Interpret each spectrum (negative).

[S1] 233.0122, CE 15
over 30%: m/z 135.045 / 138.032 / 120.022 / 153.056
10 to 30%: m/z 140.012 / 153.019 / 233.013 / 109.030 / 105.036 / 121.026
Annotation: Ion C8H9O6S-, likely [M-H]- of C8H10O6S; structure open. Retention 1.7 min.
Possible structures for C8H10O6S [M-H]- (probability): 47% vanillyl alcohol 4-sulfate, COc1cc(CO)ccc1OS(=O)(=O)O; 53% none of these

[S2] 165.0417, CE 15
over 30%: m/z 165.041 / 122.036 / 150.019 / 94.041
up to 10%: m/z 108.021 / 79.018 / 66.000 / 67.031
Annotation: Ion C6H5N4O2-, likely [M-H]- of C6H6N4O2; structure open. Retention 1.8 min.
Possible structures for C6H6N4O2 [M-H]- (probability): 40% 3-Methylxanthine, Cn1c(=O)[nH]c(=O)c2[nH]cnc21; 6% 7-methylxanthine, Cn1cnc2nc(O)nc(O)c21; 6% 4-methyl-1H-pyrazolo[4,5-d]pyrimidine-5,7-dione, Cn1c(=O)[nH]c(=O)c2[nH]ncc21; 5% 3-methyl-7,9-dihydropurine-6,8-dione, Cn1cnc(=O)c2[nH]c(=O)[nH]c21; 43% none of these

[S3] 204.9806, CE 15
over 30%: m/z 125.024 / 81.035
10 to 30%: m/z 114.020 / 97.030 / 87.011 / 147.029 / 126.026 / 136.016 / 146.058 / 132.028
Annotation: The ion is C6H5O6S-. Retention 1.4 min.
Possible structures for C6H6O6S [M-H]- (probability): 5% Pyrogallol-1-O-sulphate, O=S(=O)(O)Oc1cccc(O)c1O; 5% O=S(=O)(O)Oc1cc(O)cc(O)c1; 90% none of these

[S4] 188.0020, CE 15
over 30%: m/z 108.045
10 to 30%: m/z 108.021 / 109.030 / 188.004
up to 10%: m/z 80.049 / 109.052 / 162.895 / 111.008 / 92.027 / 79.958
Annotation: Ion C6H6NO4S-, likely [M-H]- of C6H7NO4S; structure open. Retention 1.5 min.
Possible structures for C6H7NO4S [M-H]- (probability): 7% 2-aminophenol-4-sulfonic acid, Nc1cc(S(=O)(=O)O)ccc1O; 3% Cc1ccc(OS(=O)(=O)O)cn1 (in silico); 90% none of these

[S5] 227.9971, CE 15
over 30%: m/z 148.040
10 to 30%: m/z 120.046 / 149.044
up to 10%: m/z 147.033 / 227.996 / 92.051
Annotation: Ion C8H6NO5S-, likely [M-H]- of C8H7NO5S; structure open. Retention 1.9 min.
Possible structures for C8H7NO5S [M-H]- (probability): 22% (2-oxo-1,3-dihydroindol-5-yl) hydrogen sulfate, O=C1Cc2cc(OS(=O)(=O)O)ccc2N1; 7% (5-hydroxy-1H-indol-6-yl) hydrogen sulfate, O=S(=O)(O)Oc1cc2[nH]ccc2cc1O; 4% O=C1Cc2ccc(OS(=O)(=O)O)cc2N1 (in silico); 67% none of these

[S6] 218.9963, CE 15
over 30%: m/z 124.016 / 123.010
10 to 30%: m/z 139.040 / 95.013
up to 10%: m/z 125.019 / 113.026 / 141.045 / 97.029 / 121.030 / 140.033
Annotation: Ion C7H7O6S-, likely [M-H]- of C7H8O6S; structure open. Retention 1.2 min.
Possible structures for C7H8O6S [M-H]- (probability): 9% Methylpyrogallol sulfate 1, COc1cccc(O)c1OS(=O)(=O)O; 7% Methylpyrogallol sulfate 2, COc1cccc(OS(=O)(=O)O)c1O; 4% 2-methylpyrogallol sulfate, COc1c(O)cccc1OS(=O)(=O)O; 80% none of these

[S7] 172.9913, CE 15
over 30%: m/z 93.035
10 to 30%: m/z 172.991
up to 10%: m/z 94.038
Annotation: Phenylsulfate, O=S(=O)(O)Oc1ccccc1; C6H6O4S, [M-H]-. No standard was run. Class: Organic sulfuric acids and derivatives. Retention 2.3 min.
Possible structures for C6H6O4S [M-H]- (probability): 94% Phenylsulfate, O=S(=O)(O)Oc1ccccc1; 6% none of these

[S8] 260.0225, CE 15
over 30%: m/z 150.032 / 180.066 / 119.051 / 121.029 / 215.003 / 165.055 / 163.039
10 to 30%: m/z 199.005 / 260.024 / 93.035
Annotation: The ion is C9H10NO6S-. Retention 1.3 min.

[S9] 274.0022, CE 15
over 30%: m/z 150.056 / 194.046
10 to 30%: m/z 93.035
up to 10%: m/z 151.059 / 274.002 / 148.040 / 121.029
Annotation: C9H9NO7S, seen as [M-H]-. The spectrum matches 4-Hydroxyhippuric acid sulfate, O=C(O)CNC(=O)c1cccc(OS(=O)(=O)O)c1 (MSI level 2). Isomers are not excluded. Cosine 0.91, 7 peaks. Retention 1.8 min.

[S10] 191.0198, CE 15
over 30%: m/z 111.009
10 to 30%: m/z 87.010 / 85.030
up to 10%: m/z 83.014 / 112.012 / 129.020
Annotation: Level 2: Citric acid | C6H8O7 | [M-H]- | O=C(O)CC(O)(CC(=O)O)C(=O)O. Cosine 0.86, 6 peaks. Retention 0.9 min.

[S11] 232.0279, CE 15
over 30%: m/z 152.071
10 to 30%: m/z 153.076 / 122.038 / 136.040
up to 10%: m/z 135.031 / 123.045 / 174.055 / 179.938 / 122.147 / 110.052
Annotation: Ion C8H10NO5S-, likely [M-H]- of C8H11NO5S; structure open. Class: Organic sulfuric acids and derivatives. Retention 1.5 min.
Possible structures for C8H11NO5S [M-H]- (probability): 10% dopamine 3-O-sulfate, NCCc1ccc(O)c(OS(=O)(=O)O)c1; 9% dopamine 4-O-sulfate, NCCc1ccc(OS(=O)(=O)O)c(O)c1; 81% none of these

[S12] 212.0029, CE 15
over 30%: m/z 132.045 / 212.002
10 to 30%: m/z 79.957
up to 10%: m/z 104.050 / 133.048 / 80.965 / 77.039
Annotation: [M-H]-, C8H7NO4S, O=S(=O)(O)Oc1c[nH]c2ccccc12, Indoxyl sulfate [level 2]. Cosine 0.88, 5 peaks. Retention 2.4 min.

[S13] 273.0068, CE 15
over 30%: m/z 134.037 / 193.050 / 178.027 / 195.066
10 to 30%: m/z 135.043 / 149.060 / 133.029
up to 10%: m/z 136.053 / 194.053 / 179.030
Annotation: Ion C10H9O7S-, likely [M-H]- of C10H10O7S; structure open. Class: Cinnamic acids and derivatives. Retention 2.3 min.
Possible structures for C10H10O7S [M-H]- (probability): 34% ferulic acid 4-sulfate, COc1cc(C=CC(=O)O)ccc1OS(=O)(=O)O; 5% Isoferulic acid 3-sulfate, COc1ccc(C=CC(=O)O)cc1OS(=O)(=O)O; 5% COc1ccc(C=CC(=O)O)c(OS(=O)(=O)O)c1 (in silico); 56% none of these

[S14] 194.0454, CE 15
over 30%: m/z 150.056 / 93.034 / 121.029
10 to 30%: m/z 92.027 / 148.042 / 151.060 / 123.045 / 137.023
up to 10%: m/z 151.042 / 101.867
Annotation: The ion is C9H8NO4-. Class: Benzene and substituted derivatives. Retention 2.1 min.

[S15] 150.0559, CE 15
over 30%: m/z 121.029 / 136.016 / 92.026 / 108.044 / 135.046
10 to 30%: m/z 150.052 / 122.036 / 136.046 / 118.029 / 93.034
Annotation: Ion C8H8NO2-, likely [M-H]- of C8H9NO2; structure open. Retention 2.1 min.
Possible structures for C8H9NO2 [M-H]- (probability): 12% 4-(2-iminoethyl)benzene-1,3-diol, N=CCc1ccc(O)cc1O; 4% 1-aci-nitro-2-(phenyl)ethane, [O-][N+](O)=CCc1ccccc1; 84% none of these

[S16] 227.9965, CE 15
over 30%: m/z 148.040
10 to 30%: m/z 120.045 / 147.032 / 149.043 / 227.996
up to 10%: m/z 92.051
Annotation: Ion C8H6NO5S-, likely [M-H]- of C8H7NO5S; structure open. Retention 1.0 min.
Possible structures for C8H7NO5S [M-H]- (probability): 22% (2-oxo-1,3-dihydroindol-5-yl) hydrogen sulfate, O=C1Cc2cc(OS(=O)(=O)O)ccc2N1; 7% (5-hydroxy-1H-indol-6-yl) hydrogen sulfate, O=S(=O)(O)Oc1cc2[nH]ccc2cc1O; 4% O=C1Cc2ccc(OS(=O)(=O)O)cc2N1 (in silico); 67% none of these

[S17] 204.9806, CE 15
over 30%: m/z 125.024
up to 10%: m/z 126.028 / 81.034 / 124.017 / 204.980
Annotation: Ion C6H5O6S-, likely [M-H]- of C6H6O6S; structure open. Class: Organic sulfuric acids and derivatives. Retention 2.1 min.
Possible structures for C6H6O6S [M-H]- (probability): 6% Pyrogallol-2-O-sulfate, O=S(=O)(O)Oc1c(O)cccc1O; 6% 4-hydroxycatechol sulfate, O=S(=O)(O)Oc1cc(O)ccc1O; 4% Pyrogallol-1-O-sulphate, O=S(=O)(O)Oc1cccc(O)c1O; 4% (3,4-dihydroxyphenyl) hydrogen sulfate, O=S(=O)(O)Oc1ccc(O)c(O)c1 (in silico); 80% none of these

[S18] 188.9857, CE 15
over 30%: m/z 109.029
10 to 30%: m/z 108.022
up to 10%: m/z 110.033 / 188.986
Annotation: Ion C6H5O5S-, likely [M-H]- of C6H6O5S; structure open. Retention 2.2 min.
Possible structures for C6H6O5S [M-H]- (probability): 46% Pyrocatechol sulfate, O=S(=O)(O)Oc1ccccc1O; 54% none of these

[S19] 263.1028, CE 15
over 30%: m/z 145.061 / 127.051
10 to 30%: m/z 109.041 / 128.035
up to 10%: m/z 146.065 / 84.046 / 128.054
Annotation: Putatively Phenylacetylglutamine (C13H16N2O4, [M-H]-): c1ccc(CC(=O)NC(CCC(N)=O)C(=O)O)cc1 No standard was run, so an isomer is possible. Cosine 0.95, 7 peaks. Retention 2.4 min.

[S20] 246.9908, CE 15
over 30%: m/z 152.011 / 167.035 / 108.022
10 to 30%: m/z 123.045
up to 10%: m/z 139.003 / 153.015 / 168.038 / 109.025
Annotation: Ion C8H7O7S-, likely [M-H]- of C8H8O7S; structure open. Class: Benzene and substituted derivatives. Retention 2.0 min.
Possible structures for C8H8O7S [M-H]- (probability): 17% vanillic acid sulfateacid lactone, COc1cc(C(=O)O)ccc1OS(=O)(=O)O; 5% 4-methoxy-3-(sulfooxy)benzoic acid, COc1ccc(C(=O)O)cc1OS(=O)(=O)O; 78% none of these

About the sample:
MS platform: Waters SYNAPT G2-S
